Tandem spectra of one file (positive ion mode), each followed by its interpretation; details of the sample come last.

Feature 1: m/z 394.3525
57.0703 ... 663 = C4H9+
71.0858 ... 667 = C5H11+
72.0891 ... 35
85.1013 ... 414 = C6H13+
89.0597 ... 1000
90.0631 ... 47
107.0704 ... 58 = C4H11O3+
133.0862 ... 477
151.0967 ... 58 = C6H15O4+
177.1124 ... 78
195.1231 ... 494 = C8H19O5+ (loss of C13H29N)
196.1264 ... 51
377.3260 ... 261 = C21H45O5+ (loss of NH3)
378.3297 ... 65
What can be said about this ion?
C21H48NO5+; most likely C21H44O5 as [M+NH4]+. No structure assigned. Likely class: Organooxygen compounds. Confidence 0.99. Observed at 364 s.
Possible structures for C21H44O5 [M+NH4]+ (probability): 0.30 2-[2-[2-(2-tridecoxyethoxy)ethoxy]ethoxy]ethanol, CCCCCCCCCCCCCOCCOCCOCCOCCO | 0.05 2-[2-[2-[2-(11-methyldodecoxy)ethoxy]ethoxy]ethoxy]ethanol, CC(C)CCCCCCCCCCOCCOCCOCCOCCO | 0.65 none of these

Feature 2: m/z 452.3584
57.0703 ... 507 = C4H9+
59.0496 ... 160 = C3H7O+
71.0858 ... 449 = C5H11+
85.1013 ... 313 = C6H13+
87.0441 ... 195 = C4H7O2+
89.0598 ... 242 = C4H9O2+
103.0390 ... 1000 = C4H7O3+
103.0754 ... 533 = C5H11O2+
121.0860 ... 138 = C5H13O3+
133.0863 ... 286 = C6H13O3+
207.1228 ... 190 = C9H19O5+
235.1175 ... 165 = C10H19O6+
253.1282 ... 186 = C10H21O7+ (loss of C13H29N)
343.2223 ... 150
Identity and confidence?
C23H50NO7+; most likely C23H46O7 as [M+NH4]+. No structure assigned. Likely class: Carboxylic acids and derivatives. Confidence 0.98. Observed at 365 s.
Possible structures for C23H46O7 [M+NH4]+ (probability): 0.30 CCCCCCCCCCCCCOCCOCCOCCOCCOCC(=O)O | 0.18 CCCCCCCCCCCCCOC(=O)COCCOCCOCCOCCO | 0.52 none of these

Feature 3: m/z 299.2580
57.0704 ... 941 = C4H9+
67.0546 ... 386 = C5H7+
69.0702 ... 482 = C5H9+
71.0858 ... 1000 = C5H11+
81.0700 ... 900 = C6H9+
83.0856 ... 610 = C6H11+
95.0855 ... 486 = C7H11+
97.1012 ... 569 = C7H13+
107.0856 ... 284 = C8H11+ (loss of C10H24O3)
109.1013 ... 383 = C8H13+ (loss of C10H22O3)
111.1169 ... 268 = C8H15+ (loss of C10H20O3)
123.1170 ... 453 = C9H15+ (loss of C9H20O3)
141.1277 ... 645 = C9H17O+ (loss of C9H18O2)
245.2264 ... 255 = C18H29+ (loss of 3 H2O)
Annotation?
The ion is C18H35O3+. Likely class: Fatty Acyls. Confidence 1.00. Observed at 366 s.

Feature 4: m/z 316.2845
57.0703 ... 615 = C4H9+
69.0702 ... 476 = C5H9+
71.0858 ... 545 = C5H11+
81.0700 ... 655 = C6H9+
83.0856 ... 569 = C6H11+
95.0855 ... 377 = C7H11+
97.1013 ... 637 = C7H13+
109.1013 ... 310 = C8H13+
111.1170 ... 327 = C8H15+
123.1170 ... 392 = C9H15+ (loss of C9H23NO3)
141.1277 ... 658
245.2263 ... 354 = C18H29+ (loss of H9NO3)
263.2368 ... 348 = C18H31O+ (loss of 2 H2O + NH3)
299.2580 ... 1000 = C18H35O3+ (loss of NH3)
Which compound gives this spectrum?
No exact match. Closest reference: Neodihydroprotolichesterinic acid, CC1C(=O)OC(CCCCCCCCCC(C)(C)C)C1C(=O)O ([M+NH4]+ 344.2795), shifted by -27.9949 (-CO). So [M+NH4]+ of C18H34O3. Treat the relationship as a lead only. Observed at 367 s.

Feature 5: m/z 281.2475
55.0547 ... 317 = C4H7+
57.0704 ... 1000 = C4H9+
67.0546 ... 438 = C5H7+
69.0702 ... 507 = C5H9+
71.0858 ... 930 = C5H11+
79.0544 ... 186 = C6H7+
81.0700 ... 942 = C6H9+
83.0857 ... 520 = C6H11+ (loss of C12H22O2)
95.0855 ... 529 = C7H11+ (loss of C11H22O2)
97.1012 ... 397 = C7H13+ (loss of C11H20O2)
107.0856 ... 273 = C8H11+ (loss of C10H22O2)
109.1013 ... 355 = C8H13+ (loss of C10H20O2)
123.1170 ... 370 = C9H15+ (loss of C9H18O2)
141.1277 ... 303 = C9H17O+ (loss of C9H16O)
Best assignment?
The ion is C18H33O2+. Likely class: Fatty Acyls. Confidence 1.00. Observed at 367 s.

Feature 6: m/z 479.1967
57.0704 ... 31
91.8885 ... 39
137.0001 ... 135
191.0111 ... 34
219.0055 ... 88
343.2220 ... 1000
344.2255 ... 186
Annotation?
Unknown. Observed at 368 s.

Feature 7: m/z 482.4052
57.0704 ... 336 = C4H9+
71.0858 ... 312 = C5H11+
73.0651 ... 32
85.1013 ... 212 = C6H13+
89.0597 ... 1000
90.0630 ... 32
133.0862 ... 558
134.0894 ... 38
177.1124 ... 133
283.1751 ... 185 = C12H27O7+ (loss of C13H29N)
284.1786 ... 33
465.3787 ... 62 = C25H53O7+ (loss of NH3)
Identity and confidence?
C25H56NO7+; most likely C25H52O7 as [M+NH4]+. No structure assigned. Likely class: Organooxygen compounds. Confidence 1.00. Observed at 370 s.
Possible structures for C25H52O7 [M+NH4]+ (probability): 0.30 CCCCCCCCCCCCCOCCOCCOCCOCCOCCOCCO | 0.11 CC(C)CCCCCCCCCCOCCOCCOCCOCCOCCOCCO | 0.59 none of these

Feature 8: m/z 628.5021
57.0704 ... 537 = C4H9+
71.0858 ... 448 = C5H11+
73.0651 ... 77 = C4H9O+
85.1013 ... 260 = C6H13+
87.0441 ... 159 = C4H7O2+
89.0597 ... 1000 = C4H9O2+
91.8879 ... 118
91.8904 ... 79
103.0390 ... 343 = C4H7O3+
105.0697 ... 126 = C8H9+
117.0914 ... 139 = C6H13O2+
120.9224 ... 82
131.0706 ... 83 = C6H11O3+
133.0861 ... 587 = C6H13O3+
What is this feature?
C32H70NO10+; most likely C32H66O10 as [M+NH4]+. No structure assigned. Likely class: Organooxygen compounds. Confidence 0.91. Observed at 371 s.
Possible structures for C32H66O10 [M+NH4]+ (probability): 0.50 CCCCCCCCCCCCCCOCCOCCOCCOCCOCCOCCOCCOCCOCCO | 0.50 none of these

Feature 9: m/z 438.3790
57.0703 ... 365 = C4H9+
71.0858 ... 348 = C5H11+
85.1013 ... 227 = C6H13+
89.0597 ... 1000
90.0631 ... 49
133.0862 ... 623
134.0896 ... 42
151.0965 ... 42 = C6H15O4+
177.1123 ... 88
195.1232 ... 41 = C8H19O5+
239.1489 ... 317 = C10H23O6+ (loss of C13H29N)
240.1525 ... 43
421.3522 ... 106 = C23H49O6+ (loss of NH3)
Which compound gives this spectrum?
C23H52NO6+; most likely C23H48O6 as [M+NH4]+. No structure assigned. Likely class: Organooxygen compounds. Confidence 0.99. Observed at 371 s.
Possible structures for C23H48O6 [M+NH4]+ (probability): 0.30 2-[2-[2-[2-(2-tridecoxyethoxy)ethoxy]ethoxy]ethoxy]ethanol, CCCCCCCCCCCCCOCCOCCOCCOCCOCCO | 0.70 none of these

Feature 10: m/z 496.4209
57.0703 ... 531 = C4H9+
71.0858 ... 479 = C5H11+
85.1013 ... 329 = C6H13+
87.0442 ... 126 = C4H7O2+
89.0598 ... 1000
91.8884 ... 69
98.9842 ... 95
103.0390 ... 417 = C4H7O3+
103.0754 ... 95 = C5H11O2+
133.0862 ... 479
155.0106 ... 71
177.1127 ... 112
283.1747 ... 114 = C12H27O7+
479.3937 ... 71 = C26H55O7+ (loss of NH3)
What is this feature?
C26H58NO7+; most likely C26H54O7 as [M+NH4]+. No structure assigned. Likely class: Organooxygen compounds. Confidence 0.97. Observed at 374 s.
Possible structures for C26H54O7 [M+NH4]+ (probability): 0.48 3,6,9,12,15,18-Hexaoxadotriacontan-1-ol, CCCCCCCCCCCCCCOCCOCCOCCOCCOCCOCCO | 0.52 none of these

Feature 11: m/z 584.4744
57.0704 ... 494 = C4H9+
69.0703 ... 100 = C5H9+
71.0858 ... 371 = C5H11+
85.1013 ... 386 = C6H13+
87.0440 ... 116 = C4H7O2+
89.0597 ... 1000 = C4H9O2+
91.8880 ... 86
103.0391 ... 227 = C4H7O3+
125.1333 ... 85 = C9H17+
133.0863 ... 534 = C6H13O3+
177.1126 ... 112 = C8H17O4+
311.3568 ... 93
386.1163 ... 80
411.0912 ... 78
Best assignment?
C30H66NO9+; most likely C30H62O9 as [M+NH4]+. No structure assigned. Confidence 0.95. Observed at 375 s.
Possible structures for C30H62O9 [M+NH4]+ (probability): 0.50 CCCCCCCCCCCCCCOCCOCCOCCOCCOCCOCCOCCOCCO | 0.50 none of these

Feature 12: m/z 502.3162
57.0704 ... 59
69.0337 ... 40
69.0702 ... 45
85.0649 ... 81 = C5H9O+
91.0543 ... 60 = C7H7+
109.0649 ... 52 = C7H9O+
111.0806 ... 113
127.0756 ... 62
133.1014 ... 1000 = C10H13+
134.1048 ... 102
149.0962 ... 283 = C10H13O+
153.0910 ... 72 = C9H13O2+
171.1017 ... 167 = C9H15O3+
189.1122 ... 77 = C9H17O4+
What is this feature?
Level 3: C29H40O6 | [M+NH4]+ | CCCc1ccc(C2OC(C(O)CO)C3OC(c4ccc(CCC)cc4)OC(CCC)C3O2)cc1 or isomer. (Benzenoids / Benzene and substituted derivatives). Observed at 377 s.

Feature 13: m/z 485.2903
57.0703 ... 63
64.9778 ... 68
89.0597 ... 156
91.0542 ... 153 = C7H7+
105.0700 ... 39 = C8H9+
111.0804 ... 48 = C7H11O+
133.0862 ... 128
133.1014 ... 1000 = C10H13+
134.1047 ... 69
149.0963 ... 73 = C10H13O+
209.1080 ... 38
285.1800 ... 52
411.2990 ... 36
423.4786 ... 44
What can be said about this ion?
Level 3: C29H40O6 | [M+H]+ | CCCc1ccc(C2OC(C(O)CO)C3OC(c4ccc(CCC)cc4)OC(CCC)C3O2)cc1 or isomer. Observed at 378 s.

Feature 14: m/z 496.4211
71.0858 ... 41 = C5H11+
89.0598 ... 1000
90.0631 ... 53
133.0863 ... 657
177.1125 ... 109
259.0076 ... 35
283.1755 ... 323 = C12H27O7+
364.3531 ... 31
Which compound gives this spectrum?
C26H58NO7+; most likely C26H54O7 as [M+NH4]+. No structure assigned. Likely class: Organooxygen compounds. Confidence 0.91. Observed at 395 s.
Possible structures for C26H54O7 [M+NH4]+ (probability): 0.30 3,6,9,12,15,18-Hexaoxadotriacontan-1-ol, CCCCCCCCCCCCCCOCCOCCOCCOCCOCCOCCO | 0.07 CCCCCCCCCCCCC(C)OCCOCCOCCOCCOCCOCCO (in silico) | 0.63 none of these

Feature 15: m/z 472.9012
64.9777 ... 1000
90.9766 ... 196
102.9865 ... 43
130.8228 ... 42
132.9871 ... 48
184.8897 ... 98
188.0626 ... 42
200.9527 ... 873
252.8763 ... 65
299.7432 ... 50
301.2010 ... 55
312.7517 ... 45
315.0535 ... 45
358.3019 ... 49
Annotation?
Unassigned. Observed at 407 s.

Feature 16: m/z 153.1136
70.0654 ... 222 = C4H8N+ (loss of C3H5N3)
72.0810 ... 119 = C4H10N+ (loss of C3H3N3)
88.0042 ... 157
89.0020 ... 354
95.0603 ... 237 = C5H7N2+ (loss of C2H6N2)
100.0139 ... 161
109.0761 ... 124 = C6H9N2+ (loss of CH4N2)
110.0715 ... 260 = C5H8N3+ (loss of C2H5N)
111.0791 ... 202
111.0918 ... 399 = C6H11N2+ (loss of CH2N2)
112.0870 ... 1000 = C5H10N3+ (loss of C2H3N)
114.1027 ... 171 = C5H12N3+ (loss of C2HN)
136.0873 ... 248 = C7H10N3+ (loss of NH3)
153.1136 ... 903 = precursor
Annotation?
The ion is C7H13N4+. Confidence 1.00. Observed at 411 s.

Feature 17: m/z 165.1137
59.0609 ... 103 = C2H7N2+ (loss of C6H6N2)
83.0605 ... 180 = C4H7N2+ (loss of C4H6N2)
107.0605 ... 125 = C6H7N2+ (loss of C2H6N2)
120.0809 ... 71
122.0715 ... 65 = C6H8N3+ (loss of C2H5N)
124.0872 ... 1000 = C6H10N3+ (loss of C2H3N)
125.0712 ... 107
125.0824 ... 122 = C5H9N4+ (loss of C3H4)
125.0904 ... 34
148.0872 ... 198 = C8H10N3+ (loss of NH3)
149.0712 ... 36
165.1136 ... 231 = precursor
Identity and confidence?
The ion is C8H13N4+. Confidence 1.00. Observed at 416 s.

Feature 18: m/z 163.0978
54.0343 ... 359 = C3H4N+ (loss of C5H7N3)
81.0449 ... 403 = C4H5N2+ (loss of C4H6N2)
82.0527 ... 438
83.0605 ... 211 = C4H7N2+ (loss of C4H4N2)
95.0604 ... 131 = C5H7N2+ (loss of C3H4N2)
97.0760 ... 166 = C5H9N2+ (loss of C3H2N2)
107.0604 ... 135 = C6H7N2+ (loss of C2H4N2)
122.0714 ... 1000 = C6H8N3+ (loss of C2H3N)
123.0792 ... 521 = C6H9N3+•
124.0872 ... 255 = C6H10N3+ (loss of C2HN)
136.0872 ... 336 = C7H10N3+ (loss of HCN)
140.0822 ... 150
148.0872 ... 199
163.0979 ... 922 = precursor
What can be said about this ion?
The ion is C8H11N4+. Confidence 1.00. Observed at 426 s.

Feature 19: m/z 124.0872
54.0343 ... 5 = C3H4N+ (loss of C3H6N2)
56.0499 ... 7 = C3H6N+ (loss of C3H4N2)
59.0608 ... 6 = C2H7N2+ (loss of C4H3N)
68.0498 ... 10 = C4H6N+ (loss of C2H4N2)
81.0449 ... 35 = C4H5N2+ (loss of C2H5N)
82.0527 ... 41
82.0652 ... 6 = C5H8N+ (loss of CH2N2)
83.0605 ... 113 = C4H7N2+ (loss of C2H3N)
84.0445 ... 72
96.0682 ... 6
97.0760 ... 8 = C5H9N2+ (loss of HCN)
107.0605 ... 27 = C6H7N2+ (loss of NH3)
109.0762 ... 6
124.0872 ... 1000 = precursor
Identity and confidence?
The ion is C6H10N3+. Confidence 1.00. Observed at 427 s.

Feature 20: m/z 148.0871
66.0341 ... 115 = C4H4N+ (loss of C4H6N2)
67.0294 ... 1000 = C3H3N2+ (loss of C5H7N)
81.0449 ... 32
107.0605 ... 206 = C6H7N2+ (loss of C2H3N)
108.0557 ... 72 = C5H6N3+ (loss of C3H4)
108.0682 ... 157 = C6H8N2+•
109.0762 ... 69 = C6H9N2+ (loss of C2HN)
122.0715 ... 159 = C6H8N3+ (loss of C2H2)
123.9647 ... 30
140.0821 ... 66
148.0871 ... 337 = precursor
What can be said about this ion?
The ion is C8H10N3+. Confidence 1.00. Observed at 433 s.

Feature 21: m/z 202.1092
79.0292 ... 137 = C4H3N2+ (loss of C6H9N3)
93.0448 ... 102 = C5H5N2+ (loss of C5H7N3)
95.0603 ... 65 = C5H7N2+ (loss of C5H5N3)
120.0557 ... 186 = C6H6N3+ (loss of C4H6N2)
122.0714 ... 84 = C6H8N3+ (loss of C4H4N2)
128.1436 ... 437
134.0715 ... 125 = C7H8N3+ (loss of C3H4N2)
136.0873 ... 87 = C7H10N3+ (loss of C3H2N2)
161.0822 ... 1000 = C8H9N4+ (loss of C2H3N)
162.0855 ... 102
162.9070 ... 176
175.0979 ... 74 = C9H11N4+ (loss of HCN)
179.0926 ... 184
202.1092 ... 335 = precursor
Best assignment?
The ion is C10H12N5+. Confidence 0.98. Observed at 433 s.

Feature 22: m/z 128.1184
59.0608 ... 222 = C2H7N2+ (loss of C4H7N)
60.0448 ... 110
70.0654 ... 559 = C4H8N+ (loss of C2H6N2)
72.0810 ... 30
83.0604 ... 87 = C4H7N2+ (loss of C2H7N)
85.0761 ... 399 = C4H9N2+ (loss of C2H5N)
87.0917 ... 34
111.0918 ... 1000 = C6H11N2+ (loss of NH3)
112.0951 ... 71
128.1184 ... 141 = precursor
Best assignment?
The ion is C6H14N3+. Confidence 1.00. Observed at 440 s.
Possible structures for C6H13N3 [M+H]+ (probability): 0.10 2-(2-methyl-4,5-dihydroimidazol-1-yl)ethanamine, CC1=NCCN1CCN | 0.90 none of these

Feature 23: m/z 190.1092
67.0294 ... 341 = C3H3N2+ (loss of C6H9N3)
80.0496 ... 123 = C5H6N+ (loss of C4H6N4)
107.0605 ... 158 = C6H7N2+ (loss of C3H5N3)
108.0557 ... 84 = C5H6N3+ (loss of C4H6N2)
108.9043 ... 129
110.0713 ... 103 = C5H8N3+ (loss of C4H4N2)
122.0716 ... 92 = C6H8N3+ (loss of C3H4N2)
124.0872 ... 108 = C6H10N3+ (loss of C3H2N2)
148.0872 ... 260 = C8H10N3+ (loss of CH2N2)
149.0824 ... 1000 = C7H9N4+ (loss of C2H3N)
149.9311 ... 89
151.0981 ... 97 = C7H11N4+ (loss of C2HN)
173.0823 ... 117 = C9H9N4+ (loss of NH3)
190.1091 ... 251 = precursor
Annotation?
The ion is C9H12N5+. Confidence 0.99. Observed at 442 s.

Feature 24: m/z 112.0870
54.0343 ... 90 = C3H4N+ (loss of C2H6N2)
56.0499 ... 33 = C3H6N+ (loss of C2H4N2)
58.0656 ... 25
68.0498 ... 72 = C4H6N+ (loss of CH4N2)
69.0450 ... 51 = C3H5N2+ (loss of C2H5N)
70.0654 ... 360 = C4H8N+ (loss of CH2N2)
71.0606 ... 203 = C3H7N2+ (loss of C2H3N)
72.0810 ... 28 = C4H10N+ (loss of CN2)
83.0605 ... 632 = C4H7N2+ (loss of CH3N)
85.0761 ... 82 = C4H9N2+ (loss of HCN)
95.0604 ... 111 = C5H7N2+ (loss of NH3)
96.0807 ... 121
110.0714 ... 33
112.0870 ... 1000 = precursor
Which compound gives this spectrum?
The ion is C5H10N3+. Confidence 1.00. Observed at 443 s.

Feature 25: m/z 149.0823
66.0342 ... 49 = C4H4N+ (loss of C3H5N3)
67.0294 ... 1000 = C3H3N2+ (loss of C4H6N2)
68.0328 ... 34
107.0605 ... 106 = C6H7N2+ (loss of CH2N2)
108.0557 ... 61 = C5H6N3+ (loss of C2H3N)
108.0682 ... 121 = C6H8N2+•
109.0635 ... 31
109.0761 ... 82 = C6H9N2+ (loss of CN2)
122.0714 ... 64 = C6H8N3+ (loss of HCN)
149.0823 ... 173 = precursor
Best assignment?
The ion is C7H9N4+. Confidence 1.00. Observed at 443 s.

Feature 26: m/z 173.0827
65.0263 ... 204 = C4H3N+•
68.0372 ... 40
92.0369 ... 1000 = C5H4N2+•
93.0448 ... 45 = C5H5N2+ (loss of C4H4N2)
94.0525 ... 49
100.1121 ... 111
106.0526 ... 129 = C6H6N2+•
111.0554 ... 131
128.1436 ... 61
132.0559 ... 104 = C7H6N3+ (loss of C2H3N)
133.0637 ... 835 = C7H7N3+•
134.0714 ... 108 = C7H8N3+ (loss of C2HN)
147.0793 ... 173 = C8H9N3+•
173.0827 ... 139 = precursor
Identity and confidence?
The ion is C9H9N4+. May be an in-source fragment. Confidence 0.93. Observed at 444 s.

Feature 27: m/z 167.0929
59.0608 ... 32
109.0761 ... 72 = C6H9N2+ (loss of CH2N2O)
111.0918 ... 43 = C6H11N2+ (loss of CN2O)
124.0872 ... 245 = C6H10N3+ (loss of HNCO)
125.0824 ... 1000 = C5H9N4+ (loss of C2H2O)
126.0858 ... 61
126.1028 ... 34
150.1027 ... 66
167.0930 ... 119 = precursor
Annotation?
C7H11N4O+; most likely C7H10N4O as [M+H]+. No structure assigned. Confidence 0.95. Observed at 445 s.
Possible structures for C7H10N4O [M+H]+ (probability): 0.06 CC(=O)Nc1nc(C)nc(C)n1 (in silico) | 0.05 CC(=O)Nc1nnc(C)c(C)n1 (in silico) | 0.04 N-[6-(methylamino)pyrimidin-4-yl]acetamide, CNc1cc(NC(C)=O)ncn1 | 0.85 none of these

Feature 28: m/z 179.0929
68.0498 ... 51 = C4H6N+ (loss of C4H5N3O)
95.0604 ... 218 = C5H7N2+ (loss of C3H4N2O)
96.0556 ... 58 = C4H6N3+ (loss of C4H5NO)
97.0761 ... 70 = C5H9N2+ (loss of C3H2N2O)
110.0714 ... 83 = C5H8N3+ (loss of C3H3NO)
120.0558 ... 45 = C6H6N3+ (loss of C2H5NO)
122.0714 ... 44 = C6H8N3+ (loss of C2H3NO)
136.0872 ... 89 = C7H10N3+ (loss of HNCO)
137.0825 ... 1000 = C6H9N4+ (loss of C2H2O)
138.0858 ... 74
138.1028 ... 70
139.0981 ... 60
161.0822 ... 76 = C8H9N4+ (loss of H2O)
179.0930 ... 188 = precursor
Annotation?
The ion is C8H11N4O+. Confidence 0.96. Observed at 445 s.

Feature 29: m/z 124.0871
54.0343 ... 17 = C3H4N+ (loss of C3H6N2)
56.0500 ... 15 = C3H6N+ (loss of C3H4N2)
59.0608 ... 7
68.0498 ... 14 = C4H6N+ (loss of C2H4N2)
81.0449 ... 118 = C4H5N2+ (loss of C2H5N)
82.0527 ... 149
83.0605 ... 210 = C4H7N2+ (loss of C2H3N)
84.0445 ... 32
85.0761 ... 8
95.0604 ... 11 = C5H7N2+ (loss of CH3N)
96.0682 ... 16
97.0761 ... 11 = C5H9N2+ (loss of HCN)
107.0605 ... 37 = C6H7N2+ (loss of NH3)
124.0872 ... 1000 = precursor
Which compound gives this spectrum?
The ion is C6H10N3+. Confidence 1.00. Possibly an in-source product of scan 27. Observed at 448 s.

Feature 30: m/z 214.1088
72.0811 ... 123
91.0291 ... 135 = C5H3N2+ (loss of C6H9N3)
92.0369 ... 155 = C5H4N2+•
132.0559 ... 326 = C7H6N3+ (loss of C4H6N2)
133.0637 ... 235 = C7H7N3+•
134.0715 ... 225 = C7H8N3+ (loss of C4H4N2)
136.0872 ... 132 = C7H10N3+ (loss of C4H2N2)
137.0964 ... 138
146.0717 ... 121 = C8H8N3+ (loss of C3H4N2)
173.0825 ... 564 = C9H9N4+ (loss of C2H3N)
174.0904 ... 1000 = C9H10N4+•
175.0982 ... 227 = C9H11N4+ (loss of C2HN)
188.1058 ... 103 = C10H12N4+•
214.1087 ... 367 = precursor
What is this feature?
The ion is C11H12N5+. Confidence 0.96. Observed at 449 s.

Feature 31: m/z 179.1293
68.0498 ... 51 = C4H6N+ (loss of C5H9N3)
95.0604 ... 260 = C5H7N2+ (loss of C4H8N2)
96.0556 ... 55 = C4H6N3+ (loss of C5H9N)
97.0761 ... 78 = C5H9N2+ (loss of C4H6N2)
110.0714 ... 66 = C5H8N3+ (loss of C4H7N)
120.0559 ... 57 = C6H6N3+ (loss of C3H9N)
122.0714 ... 47 = C6H8N3+ (loss of C3H7N)
136.0872 ... 71 = C7H10N3+ (loss of C2H5N)
137.0825 ... 1000 = C6H9N4+ (loss of C3H6)
138.0858 ... 74
138.1028 ... 98 = C7H12N3+ (loss of C2H3N)
139.0981 ... 68 = C6H11N4+ (loss of C3H4)
161.0822 ... 61
179.1293 ... 98 = precursor
Best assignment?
The ion is C9H15N4+. Confidence 1.00. Observed at 450 s.

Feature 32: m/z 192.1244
68.0497 ... 291 = C4H6N+ (loss of C5H8N4)
95.0604 ... 281 = C5H7N2+ (loss of C4H7N3)
109.0761 ... 462 = C6H9N2+ (loss of C3H5N3)
110.0714 ... 605 = C5H8N3+ (loss of C4H6N2)
112.0869 ... 249 = C5H10N3+ (loss of C4H4N2)
124.0870 ... 312 = C6H10N3+ (loss of C3H4N2)
134.0715 ... 282 = C7H8N3+ (loss of C2H6N2)
136.0872 ... 331 = C7H10N3+ (loss of C2H4N2)
149.0823 ... 1000 = C7H9N4+ (loss of C2H5N)
150.0856 ... 299
150.1027 ... 480 = C8H12N3+ (loss of CH2N2)
151.0979 ... 555 = C7H11N4+ (loss of C2H3N)
175.0981 ... 341 = C9H11N4+ (loss of NH3)
192.1247 ... 914 = precursor
Best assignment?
Ion formula probably C9H14N5+. Confidence 0.88. Observed at 453 s.

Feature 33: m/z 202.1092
79.0293 ... 86 = C4H3N2+ (loss of C6H9N3)
93.0448 ... 86 = C5H5N2+ (loss of C5H7N3)
120.0558 ... 197 = C6H6N3+ (loss of C4H6N2)
121.0638 ... 54
122.0715 ... 39
128.1436 ... 70
134.0715 ... 50 = C7H8N3+ (loss of C3H4N2)
136.0871 ... 40 = C7H10N3+ (loss of C3H2N2)
161.0822 ... 1000 = C8H9N4+ (loss of C2H3N)
162.0856 ... 75
163.0979 ... 44 = C8H11N4+ (loss of C2HN)
175.0982 ... 37
179.0931 ... 123
202.1092 ... 253 = precursor
Annotation?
The ion is C10H12N5+. Confidence 0.99. Observed at 454 s.
